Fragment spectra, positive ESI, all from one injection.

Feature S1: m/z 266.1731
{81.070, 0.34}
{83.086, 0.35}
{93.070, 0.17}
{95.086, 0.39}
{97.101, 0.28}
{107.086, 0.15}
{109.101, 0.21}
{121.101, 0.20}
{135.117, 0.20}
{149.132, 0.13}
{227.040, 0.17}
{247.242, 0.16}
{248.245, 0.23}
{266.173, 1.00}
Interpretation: Ion formula C13H25NNaO3+; adduct and structure open. Another ion of the same compound would help confirm this. Estimated probability 0.96. It comes off at 11.9 min.
Peak formulas, by exact mass: 81.070: C6H9+; 83.086: C6H11+; 93.070: C7H9+; 95.086: C7H11+; 97.101: C7H13+; 107.086: C8H11+; 109.101: C8H13+; 149.132: C11H17+; 266.173: C13H25NNaO3+ (precursor)

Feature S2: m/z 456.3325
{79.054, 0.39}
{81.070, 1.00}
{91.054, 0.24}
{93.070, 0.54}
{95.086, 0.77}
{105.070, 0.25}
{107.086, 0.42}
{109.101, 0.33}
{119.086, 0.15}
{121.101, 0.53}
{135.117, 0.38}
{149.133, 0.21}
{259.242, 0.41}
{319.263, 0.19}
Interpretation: Ion formula C25H46NO6+; adduct and structure open. Estimated probability 0.98. It comes off at 12.3 min.
Peak formulas, by exact mass: 79.054: C6H7+; 81.070: C6H9+; 91.054: C7H7+; 93.070: C7H9+; 95.086: C7H11+; 105.070: C8H9+; 107.086: C8H11+; 109.101: C8H13+; 119.086: C9H11+; 149.133: C11H17+; 259.242: C19H31+; 319.263: C21H35O2+

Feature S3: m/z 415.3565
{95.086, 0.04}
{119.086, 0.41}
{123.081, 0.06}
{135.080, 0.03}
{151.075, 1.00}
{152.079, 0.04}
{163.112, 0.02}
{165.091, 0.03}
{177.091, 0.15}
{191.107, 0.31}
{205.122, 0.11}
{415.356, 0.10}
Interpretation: Ion formula C28H47O2+; adduct and structure open. Estimated probability 0.98. It comes off at 12.3 min.
Peak formulas, by exact mass: 95.086: C7H11+; 119.086: C9H11+; 123.081: C8H11O+; 151.075: C9H11O2+; 177.091: C11H13O2+; 191.107: C12H15O2+; 205.122: C13H17O2+; 415.356: C28H47O2+ (precursor)
Possible structures for C28H46O2 [M+H]+ (probability): CC(C)=CCCC(C)CCCC(C)CCCC1(C)CCc2cc(O)c(C)c(C)c2O1: 0.08; CC(=CCCC(C)CCCC1(C)CCc2c(C)c(O)cc(C)c2O1)CCCC(C)C: 0.08; CC(=CCC1=CC(=O)C(C)=C(C)C1=O)CCCC(C)CCCC(C)CCCC(C)C: 0.07; not listed: 0.77

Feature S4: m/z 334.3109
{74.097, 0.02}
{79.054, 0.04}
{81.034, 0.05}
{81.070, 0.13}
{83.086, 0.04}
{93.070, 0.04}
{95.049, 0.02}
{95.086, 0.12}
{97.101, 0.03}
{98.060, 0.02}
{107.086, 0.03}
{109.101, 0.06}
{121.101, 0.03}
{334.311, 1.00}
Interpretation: Ion formula C22H40NO+; adduct and structure open. Estimated probability 1.00. It comes off at 12.1 min.
Peak formulas, by exact mass: 74.097: C4H12N+; 79.054: C6H7+; 81.034: C5H5O+; 81.070: C6H9+; 83.086: C6H11+; 93.070: C7H9+; 95.049: C6H7O+; 95.086: C7H11+; 97.101: C7H13+; 98.060: C5H8NO+; 107.086: C8H11+; 109.101: C8H13+; 334.311: C22H40NO+ (precursor)

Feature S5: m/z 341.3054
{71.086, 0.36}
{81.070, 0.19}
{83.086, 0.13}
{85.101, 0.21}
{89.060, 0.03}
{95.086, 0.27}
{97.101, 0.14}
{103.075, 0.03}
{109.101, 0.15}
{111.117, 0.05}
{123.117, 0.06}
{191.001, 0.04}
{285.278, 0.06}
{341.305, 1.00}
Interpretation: [M+H-H2O]+ of MG 18:0, C21H42O4. Estimated probability 0.91. It comes off at 11.9 min.
Peak formulas, by exact mass: 71.086: C5H11+; 81.070: C6H9+; 83.086: C6H11+; 85.101: C6H13+; 95.086: C7H11+; 97.101: C7H13+; 103.075: C5H11O2+; 109.101: C8H13+; 111.117: C8H15+; 123.117: C9H15+; 341.305: C21H41O3+ (precursor)

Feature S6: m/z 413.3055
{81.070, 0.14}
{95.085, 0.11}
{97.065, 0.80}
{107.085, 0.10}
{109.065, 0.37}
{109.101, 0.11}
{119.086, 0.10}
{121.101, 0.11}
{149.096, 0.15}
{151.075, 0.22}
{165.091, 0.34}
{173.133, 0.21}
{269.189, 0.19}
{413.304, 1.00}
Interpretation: Ion formula C27H41O3+; adduct and structure open. Estimated probability 1.00. It comes off at 12.2 min.
Peak formulas, by exact mass: 81.070: C6H9+; 95.085: C7H11+; 97.065: C6H9O+; 107.085: C8H11+; 109.065: C7H9O+; 109.101: C8H13+; 119.086: C9H11+; 149.096: C10H13O+; 151.075: C9H11O2+; 165.091: C10H13O2+; 173.133: C13H17+; 269.189: C19H25O+; 413.304: C27H41O3+ (precursor)

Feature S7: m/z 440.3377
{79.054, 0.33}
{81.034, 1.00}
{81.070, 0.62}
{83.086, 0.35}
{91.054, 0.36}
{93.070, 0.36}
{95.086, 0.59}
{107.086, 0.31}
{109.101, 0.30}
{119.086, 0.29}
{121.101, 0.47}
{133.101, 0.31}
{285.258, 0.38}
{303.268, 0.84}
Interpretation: Likely formula C25H42O5 ([M+NH4]+, ion C25H46NO5+). Likely class: Fatty Acyls. Estimated probability 0.98. It comes off at 12.3 min.
Peak formulas, by exact mass: 79.054: C6H7+; 81.034: C5H5O+; 81.070: C6H9+; 83.086: C6H11+; 91.054: C7H7+; 93.070: C7H9+; 95.086: C7H11+; 107.086: C8H11+; 109.101: C8H13+; 119.086: C9H11+; 133.101: C10H13+; 303.268: C21H35O+

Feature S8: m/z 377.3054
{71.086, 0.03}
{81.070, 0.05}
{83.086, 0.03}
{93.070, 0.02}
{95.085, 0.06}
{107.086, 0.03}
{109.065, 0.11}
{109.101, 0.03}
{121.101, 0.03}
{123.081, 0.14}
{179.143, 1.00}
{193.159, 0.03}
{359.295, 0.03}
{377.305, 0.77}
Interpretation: Best ion formula, uncertain: C24H41O3+. Estimated probability 0.84. It comes off at 12.3 min.
Peak formulas, by exact mass: 81.070: C6H9+; 95.085: C7H11+; 109.065: C7H9O+; 123.081: C8H11O+; 179.143: C12H19O+; 377.305: C24H41O3+ (precursor)

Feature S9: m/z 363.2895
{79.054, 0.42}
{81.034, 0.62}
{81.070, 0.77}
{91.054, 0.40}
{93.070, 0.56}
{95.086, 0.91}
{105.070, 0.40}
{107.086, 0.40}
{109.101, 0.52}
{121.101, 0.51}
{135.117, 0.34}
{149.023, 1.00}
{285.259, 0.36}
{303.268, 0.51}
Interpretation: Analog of 5-(1,2,4a,5-tetramethyl-7-oxo-3,4,8,8a-tetrahydro-2H-naphthalen-1-yl)-3-methylpentanoic acid (CC1=CC(=O)CC2C1(C)CCC(C)C2(C)CCC(C)CC(=O)O); mass difference +42.0470, +C3H6. Likely C23H38O3, observed as [M+H]+. The link is tentative. It comes off at 12.3 min.
Peak formulas, by exact mass: 79.054: C6H7+; 81.070: C6H9+; 91.054: C7H7+; 93.070: C7H9+; 95.086: C7H11+; 105.070: C8H9+; 107.086: C8H11+; 109.101: C8H13+

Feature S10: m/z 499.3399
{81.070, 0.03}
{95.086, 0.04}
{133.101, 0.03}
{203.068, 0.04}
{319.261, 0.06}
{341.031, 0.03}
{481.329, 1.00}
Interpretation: Likely formula C29H48O5 ([M+Na]+, ion C29H48NaO5+). Estimated probability 0.95. It comes off at 12.2 min.
Peak formulas, by exact mass: 319.261: C19H36NaO2+; 481.329: C29H46NaO4+ (H2O lost)

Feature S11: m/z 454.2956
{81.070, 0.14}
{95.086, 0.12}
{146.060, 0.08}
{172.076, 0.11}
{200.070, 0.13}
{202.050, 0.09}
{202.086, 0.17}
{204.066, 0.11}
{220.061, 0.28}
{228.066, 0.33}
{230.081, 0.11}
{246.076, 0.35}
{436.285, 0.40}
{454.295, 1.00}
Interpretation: Ion formula C28H40NO4+; adduct and structure open. Likely class: Prenol lipids. Estimated probability 0.98. It comes off at 11.9 min.
Peak formulas, by exact mass: 81.070: C6H9+; 95.086: C7H11+; 146.060: C9H8NO+; 172.076: C11H10NO+; 200.070: C12H10NO2+; 202.050: C11H8NO3+; 202.086: C12H12NO2+; 204.066: C11H10NO3+; 220.061: C11H10NO4+; 228.066: C13H10NO3+; 230.081: C13H12NO3+; 246.076: C13H12NO4+; 436.285: C28H38NO3+ (H2O lost); 454.295: C28H40NO4+ (precursor)

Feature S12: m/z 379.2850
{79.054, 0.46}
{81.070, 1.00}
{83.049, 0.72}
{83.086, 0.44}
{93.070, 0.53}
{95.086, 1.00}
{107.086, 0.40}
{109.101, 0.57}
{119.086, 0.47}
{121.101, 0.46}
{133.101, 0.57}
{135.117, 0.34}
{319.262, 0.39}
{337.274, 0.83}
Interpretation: Ion formula C23H39O4+; adduct and structure open. Estimated probability 0.99. It comes off at 12.2 min.
Peak formulas, by exact mass: 79.054: C6H7+; 81.070: C6H9+; 83.049: C5H7O+; 83.086: C6H11+; 93.070: C7H9+; 95.086: C7H11+; 107.086: C8H11+; 109.101: C8H13+; 119.086: C9H11+; 133.101: C10H13+; 337.274: C21H37O3+ (C2H2O lost)

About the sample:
Listed for the study as a whole: Homo sapiens, Solanum lycopersicum
Acquired on: Q Exactive
Preparation in this study: Extraction in 70/30 MeOH/water, Oasis HLB SPE, resuspended with amitriptyline internal standard. UHPLC Kinetex C18 or C18 polar column, water/acetonitrile with formic acid, Q Exactive positive mode, data-dependent MS2.
Method: C18-polar chromatography, positive mode, Q Exactive
Material: mixture of extracts
Extract: 70/30 methanol/water, SPE
Group: mixture percent fecal 1_fecal 2_tomato_serum: 50_50_0_0
Project: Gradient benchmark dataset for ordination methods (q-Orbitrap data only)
